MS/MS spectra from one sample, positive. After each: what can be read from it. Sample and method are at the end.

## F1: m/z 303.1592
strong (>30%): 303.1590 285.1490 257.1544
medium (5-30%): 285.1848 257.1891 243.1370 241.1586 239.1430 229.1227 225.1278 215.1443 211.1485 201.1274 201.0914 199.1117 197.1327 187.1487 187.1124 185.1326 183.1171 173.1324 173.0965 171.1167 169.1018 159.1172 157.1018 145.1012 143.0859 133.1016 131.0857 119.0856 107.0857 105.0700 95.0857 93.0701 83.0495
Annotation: Ion formula C18H23O4+; adduct and structure open. (p = 1.00). Retention time: 524 s.
Assigned peaks: 83.0495 C5H7O+; 93.0701 C7H9+; 95.0857 C7H11+; 105.0700 C8H9+; 107.0857 C8H11+; 119.0856 C9H11+; 131.0857 C10H11+; 133.1016 C10H13+; 143.0859 C11H11+; 145.1012 C11H13+; 157.1018 C12H13+; 159.1172 C12H15+; 169.1018 C13H13+; 171.1167 C13H15+; 173.0965 C12H13O+; 173.1324 C13H17+; 183.1171 C14H15+; 185.1326 C14H17+; 187.1124 C13H15O+; 187.1487 C14H19+; 197.1327 C15H17+; 199.1117 C14H15O+; 201.0914 C13H13O2+; 201.1274 C14H17O+; 211.1485 C16H19+ (loss of C2H4O4); 225.1278 C16H17O+ (loss of C2H6O3); 229.1227 C15H17O2+ (loss of C3H6O2); 239.1430 C17H19O+ (loss of CH2O2 + H2O); 241.1586 C17H21O+ (loss of CH2O3); 257.1544 C17H21O2+ (loss of CH2O2); 285.1490 C18H21O3+ (loss of H2O); 303.1590 precursor

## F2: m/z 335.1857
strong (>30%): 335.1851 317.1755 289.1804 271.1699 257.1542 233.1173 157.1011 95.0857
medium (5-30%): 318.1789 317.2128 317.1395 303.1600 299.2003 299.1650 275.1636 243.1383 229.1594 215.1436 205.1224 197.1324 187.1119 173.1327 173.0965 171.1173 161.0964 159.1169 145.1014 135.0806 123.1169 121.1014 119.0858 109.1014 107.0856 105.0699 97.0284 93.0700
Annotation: Ion formula C19H27O5+; adduct and structure open. (p = 1.00). Retention time: 522 s.
Assigned peaks: 93.0700 C7H9+; 95.0857 C7H11+; 97.0284 C5H5O2+; 105.0699 C8H9+; 107.0856 C8H11+; 109.1014 C8H13+; 119.0858 C9H11+; 121.1014 C9H13+; 123.1169 C9H15+; 135.0806 C9H11O+; 145.1014 C11H13+; 157.1011 C12H13+; 159.1169 C12H15+; 161.0964 C11H13O+; 171.1173 C13H15+; 173.0965 C12H13O+; 173.1327 C13H17+; 187.1119 C13H15O+; 197.1324 C15H17+; 205.1224 C13H17O2+; 215.1436 C15H19O+; 229.1594 C16H21O+; 233.1173 C14H17O3+; 243.1383 C16H19O2+ (loss of C3H8O3); 257.1542 C17H21O2+ (loss of C2H6O3); 271.1699 C18H23O2+ (loss of CH2O2 + H2O); 275.1636 C17H23O3+ (loss of C2H4O2); 289.1804 C18H25O3+ (loss of CH2O2); 299.1650 C19H23O3+ (loss of 2 H2O); 303.1600 C18H23O4+ (loss of CH4O); 317.1755 C19H25O4+ (loss of H2O); 335.1851 precursor

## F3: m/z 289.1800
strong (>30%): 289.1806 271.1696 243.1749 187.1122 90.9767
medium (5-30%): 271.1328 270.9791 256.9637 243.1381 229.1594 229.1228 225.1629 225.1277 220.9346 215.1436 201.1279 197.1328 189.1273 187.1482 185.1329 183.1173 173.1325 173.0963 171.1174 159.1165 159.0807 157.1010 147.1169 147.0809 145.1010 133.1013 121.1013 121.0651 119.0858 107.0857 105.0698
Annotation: Ion formula C18H25O3+; adduct and structure open. (p = 0.98). Retention time: 522 s.
Assigned peaks: 105.0698 C8H9+; 107.0857 C8H11+; 119.0858 C9H11+; 121.0651 C8H9O+; 121.1013 C9H13+; 133.1013 C10H13+; 145.1010 C11H13+; 147.0809 C10H11O+; 147.1169 C11H15+; 157.1010 C12H13+; 159.0807 C11H11O+; 159.1165 C12H15+; 171.1174 C13H15+; 173.0963 C12H13O+; 173.1325 C13H17+; 183.1173 C14H15+; 185.1329 C14H17+; 187.1122 C13H15O+; 187.1482 C14H19+; 189.1273 C13H17O+; 197.1328 C15H17+ (loss of C3H8O3); 201.1279 C14H17O+ (loss of C4H8O2); 215.1436 C15H19O+ (loss of C3H6O2); 225.1277 C16H17O+ (loss of C2H8O2); 229.1228 C15H17O2+ (loss of C3H8O); 229.1594 C16H21O+ (loss of C2H4O2); 243.1381 C16H19O2+ (loss of C2H6O); 243.1749 C17H23O+ (loss of CH2O2); 271.1696 C18H23O2+ (loss of H2O); 289.1806 precursor

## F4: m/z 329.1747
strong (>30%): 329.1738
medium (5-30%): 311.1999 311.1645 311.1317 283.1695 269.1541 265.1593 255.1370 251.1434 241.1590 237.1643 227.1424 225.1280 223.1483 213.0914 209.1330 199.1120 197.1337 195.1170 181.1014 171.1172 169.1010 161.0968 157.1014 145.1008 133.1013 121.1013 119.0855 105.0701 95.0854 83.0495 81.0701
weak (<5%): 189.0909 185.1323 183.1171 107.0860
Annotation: Ion formula C20H25O4+; adduct and structure open. (p = 0.99). Retention time: 523 s.
Assigned peaks: 81.0701 C6H9+; 83.0495 C5H7O+; 95.0854 C7H11+; 105.0701 C8H9+; 107.0860 C8H11+; 119.0855 C9H11+; 121.1013 C9H13+; 133.1013 C10H13+; 145.1008 C11H13+; 157.1014 C12H13+; 161.0968 C11H13O+; 169.1010 C13H13+; 171.1172 C13H15+; 181.1014 C14H13+; 183.1171 C14H15+; 185.1323 C14H17+; 189.0909 C12H13O2+; 195.1170 C15H15+; 197.1337 C15H17+; 199.1120 C14H15O+; 209.1330 C16H17+; 213.0914 C14H13O2+; 223.1483 C17H19+; 225.1280 C16H17O+; 227.1424 C16H19O+; 237.1643 C18H21+ (loss of C2H4O4); 241.1590 C17H21O+ (loss of C3H4O3); 251.1434 C18H19O+ (loss of C2H6O3); 265.1593 C19H21O+ (loss of CH2O2 + H2O); 269.1541 C18H21O2+ (loss of C2H4O2); 283.1695 C19H23O2+ (loss of CH2O2); 311.1645 C20H23O3+ (loss of H2O); 329.1738 precursor

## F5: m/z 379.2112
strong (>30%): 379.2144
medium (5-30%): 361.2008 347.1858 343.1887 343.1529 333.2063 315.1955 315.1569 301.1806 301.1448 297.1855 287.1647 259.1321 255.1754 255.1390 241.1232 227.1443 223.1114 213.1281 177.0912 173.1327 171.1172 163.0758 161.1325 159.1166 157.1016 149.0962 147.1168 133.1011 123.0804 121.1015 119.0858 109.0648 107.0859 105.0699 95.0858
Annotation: Unassigned. Retention time: 525 s.

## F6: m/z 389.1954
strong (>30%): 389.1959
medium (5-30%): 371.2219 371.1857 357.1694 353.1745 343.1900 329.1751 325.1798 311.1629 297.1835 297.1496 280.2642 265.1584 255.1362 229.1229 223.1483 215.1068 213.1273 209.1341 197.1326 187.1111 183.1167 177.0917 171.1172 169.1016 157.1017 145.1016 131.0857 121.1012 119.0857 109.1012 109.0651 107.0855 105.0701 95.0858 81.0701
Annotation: Ion formula C22H29O6+; adduct and structure open. (p = 0.98). Retention time: 525 s.
Assigned peaks: 81.0701 C6H9+; 95.0858 C7H11+; 105.0701 C8H9+; 107.0855 C8H11+; 109.0651 C7H9O+; 109.1012 C8H13+; 119.0857 C9H11+; 121.1012 C9H13+; 131.0857 C10H11+; 145.1016 C11H13+; 157.1017 C12H13+; 169.1016 C13H13+; 171.1172 C13H15+; 177.0917 C11H13O2+; 183.1167 C14H15+; 187.1111 C13H15O+; 197.1326 C15H17+; 213.1273 C15H17O+; 215.1068 C14H15O2+; 223.1483 C17H19+; 229.1229 C15H17O2+; 265.1584 C19H21O+; 297.1496 C19H21O3+ (loss of C3H8O3); 325.1798 C21H25O3+ (loss of CH2O2 + H2O); 329.1751 C20H25O4+ (loss of C2H4O2); 343.1900 C21H27O4+ (loss of CH2O2); 353.1745 C22H25O4+ (loss of 2 H2O); 357.1694 C21H25O5+ (loss of CH4O); 371.1857 C22H27O5+ (loss of H2O); 389.1959 precursor

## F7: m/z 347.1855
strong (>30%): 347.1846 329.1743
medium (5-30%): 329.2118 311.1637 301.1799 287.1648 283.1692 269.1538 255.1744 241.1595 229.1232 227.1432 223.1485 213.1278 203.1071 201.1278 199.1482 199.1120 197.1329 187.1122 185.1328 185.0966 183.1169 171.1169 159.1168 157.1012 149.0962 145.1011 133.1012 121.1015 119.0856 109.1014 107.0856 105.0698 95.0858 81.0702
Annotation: Ion formula C20H27O5+; adduct and structure open. (p = 0.99). Retention time: 522 s.
Assigned peaks: 81.0702 C6H9+; 95.0858 C7H11+; 105.0698 C8H9+; 107.0856 C8H11+; 109.1014 C8H13+; 119.0856 C9H11+; 121.1015 C9H13+; 133.1012 C10H13+; 145.1011 C11H13+; 149.0962 C10H13O+; 157.1012 C12H13+; 159.1168 C12H15+; 171.1169 C13H15+; 183.1169 C14H15+; 185.0966 C13H13O+; 185.1328 C14H17+; 187.1122 C13H15O+; 197.1329 C15H17+; 199.1120 C14H15O+; 199.1482 C15H19+; 201.1278 C14H17O+; 203.1071 C13H15O2+; 213.1278 C15H17O+; 223.1485 C17H19+; 227.1432 C16H19O+; 229.1232 C15H17O2+; 241.1595 C17H21O+; 255.1744 C18H23O+ (loss of C2H4O4); 269.1538 C18H21O2+ (loss of C2H6O3); 283.1692 C19H23O2+ (loss of CH2O2 + H2O); 287.1648 C18H23O3+ (loss of C2H4O2); 301.1799 C19H25O3+ (loss of CH2O2); 311.1637 C20H23O3+ (loss of 2 H2O); 329.1743 C20H25O4+ (loss of H2O); 347.1846 precursor

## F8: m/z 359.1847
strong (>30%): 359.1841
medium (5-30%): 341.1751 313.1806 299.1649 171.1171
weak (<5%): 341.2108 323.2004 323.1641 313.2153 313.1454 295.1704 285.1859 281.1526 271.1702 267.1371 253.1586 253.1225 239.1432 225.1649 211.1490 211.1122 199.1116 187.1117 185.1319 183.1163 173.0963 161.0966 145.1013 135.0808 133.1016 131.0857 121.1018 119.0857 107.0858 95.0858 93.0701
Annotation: Ion formula C21H27O5+; adduct and structure open. (p = 1.00). Retention time: 524 s.
Assigned peaks: 93.0701 C7H9+; 95.0858 C7H11+; 107.0858 C8H11+; 119.0857 C9H11+; 121.1018 C9H13+; 131.0857 C10H11+; 133.1016 C10H13+; 135.0808 C9H11O+; 145.1013 C11H13+; 161.0966 C11H13O+; 171.1171 C13H15+; 173.0963 C12H13O+; 183.1163 C14H15+; 185.1319 C14H17+; 187.1117 C13H15O+; 199.1116 C14H15O+; 211.1122 C15H15O+; 211.1490 C16H19+; 225.1649 C17H21+; 239.1432 C17H19O+; 253.1225 C17H17O2+; 253.1586 C18H21O+; 271.1702 C18H23O2+ (loss of C3H4O3); 285.1859 C19H25O2+ (loss of C2H2O3); 295.1704 C20H23O2+ (loss of CH2O2 + H2O); 299.1649 C19H23O3+ (loss of C2H4O2); 313.1806 C20H25O3+ (loss of CH2O2); 323.1641 C21H23O3+ (loss of 2 H2O); 341.1751 C21H25O4+ (loss of H2O); 359.1841 precursor

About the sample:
Source given for the study: environmental samples
Mass spectrometer: Q Exactive
Sample: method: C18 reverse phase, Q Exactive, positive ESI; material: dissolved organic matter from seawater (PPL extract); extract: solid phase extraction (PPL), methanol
Study: Lab ETNP 2017 and 2018
Keywords: DOM, marine metabolomes
MassIVE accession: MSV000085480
